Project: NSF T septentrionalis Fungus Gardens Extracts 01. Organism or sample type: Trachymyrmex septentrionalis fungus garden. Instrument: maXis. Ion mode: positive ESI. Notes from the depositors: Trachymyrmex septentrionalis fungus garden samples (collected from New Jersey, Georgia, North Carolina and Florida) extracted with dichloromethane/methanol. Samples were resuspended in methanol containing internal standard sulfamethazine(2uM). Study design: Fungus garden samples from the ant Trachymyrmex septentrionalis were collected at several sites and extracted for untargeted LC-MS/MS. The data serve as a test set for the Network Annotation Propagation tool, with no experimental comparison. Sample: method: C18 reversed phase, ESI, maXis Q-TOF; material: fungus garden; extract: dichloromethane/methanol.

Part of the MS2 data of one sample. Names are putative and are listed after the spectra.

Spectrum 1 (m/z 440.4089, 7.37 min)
data = {283.2621: (65.2, "C18H35O2+ (C9H19NO lost)"), 284.2653: 19.3, 300.2905: (7.9, "C18H38NO2+ (C9H16O lost)"), 340.3199: (100.0, "C21H42NO2+ (C6H12O lost)"), 341.3232: 18.8, 342.3244: 4.2, 440.4093: (16.6, "C27H54NO3+ (precursor)")}
Spectrum 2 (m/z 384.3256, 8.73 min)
data = {175.1483: (1.7, "C13H19+"), 177.0874: 0.7, 187.1511: 1.1, 201.1647: 1.5, 216.1849: 0.7, 229.0650: 0.8, 243.2469: 0.8, 257.2202: 1.1, 257.2438: 1.0, 285.2168: 0.7, 287.1505: 0.8, 302.2462: (16.1, "C20H32NO+ (C6H10 lost)"), 303.2515: 1.5, 310.0565: 1.0, 382.2227: 0.7, 384.3248: (100.0, "C26H42NO+ (precursor)")}
Spectrum 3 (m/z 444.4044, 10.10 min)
data = {185.0863: 5.4, 185.1166: (73.2, "C10H17O3+"), 186.1170: 9.4, 203.1272: (100.0, "C10H19O4+"), 204.1219: (5.2, "C9H18NO4+"), 215.1702: 6.0, 224.1517: 16.5, 238.1663: 6.5, 266.1692: 5.7, 279.2733: 4.3, 280.2079: 5.4, 309.2739: 4.9, 320.1645: 7.1, 348.2790: 4.1, 369.2675: 7.1, 397.3061: 5.1, 400.2333: 4.6, 442.4309: 8.8}
Spectrum 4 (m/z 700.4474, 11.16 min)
data = {304.1507: 4.8, 327.0748: (8.9, "C16H17NaO4P+"), 353.0941: 11.2, 431.1384: (15.2, "C24H25NaO4P+"), 453.2161: (24.7, "C25H35NaO4P+"), 479.2295: (24.5, "C27H37NaO4P+"), 480.2390: 5.7, 557.2802: (35.3, "C33H43NaO4P+ (C9H21N lost)"), 558.2791: 13.6, 579.3574: 34.1, 580.3696: 10.8, 581.3575: 6.5, 605.3718: (33.9, "C36H55NaO4P+ (C6H9N lost)"), 606.3748: 5.0, 683.4212: (100.0, "C42H61NaO4P+ (NH3 lost)"), 684.4241: 41.5, 685.4263: 11.8}

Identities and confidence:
1 (440.4089): Likely formula C27H53NO3 ([M+H]+, ion C27H54NO3+).
Chance of each structure for C27H53NO3 [M+H]+: CCCCCCCCCCCCCCCC(=O)OCCN1C(C)(C)CC(O)CC1(C)C (in silico): 0.21; none of these: 0.79
2 (384.3256): The ion is C26H42NO+.
Chance of each structure for C26H41NO [M+H]+: C=CC1(C)CCC=C2C1CCC1C(C)(C(=O)NC3CCCCC3)CCCC21C: 0.07; C=CC1(C)CC=C2C(CCC3C(C)(C(=O)NC4CCCCC4)CCCC23C)C1: 0.06; none of these: 0.87
3 (444.4044): The ion is C26H54NO4+. Likely class: Fatty Acyls.
Chance of each structure for C26H50O4 [M+NH4]+: Dioctyl sebacate, CCCCCCCCOC(=O)CCCCCCCCC(=O)OCCCCCCCC: 0.24; bis (2ethylhexyl) sebacate, CCCCC(CC)COC(=O)CCCCCCCCC(=O)OCC(CC)CCCC: 0.12; 10-O-octan-2-yl 1-O-octyl decanedioate, CCCCCCCCOC(=O)CCCCCCCCC(=O)OC(C)CCCCCC: 0.05; none of these: 0.59
4 (700.4474): C42H64NNaO4P+ fits the precursor and fragments; [M+Na]+ of C42H64NO4P. Structure not assigned.
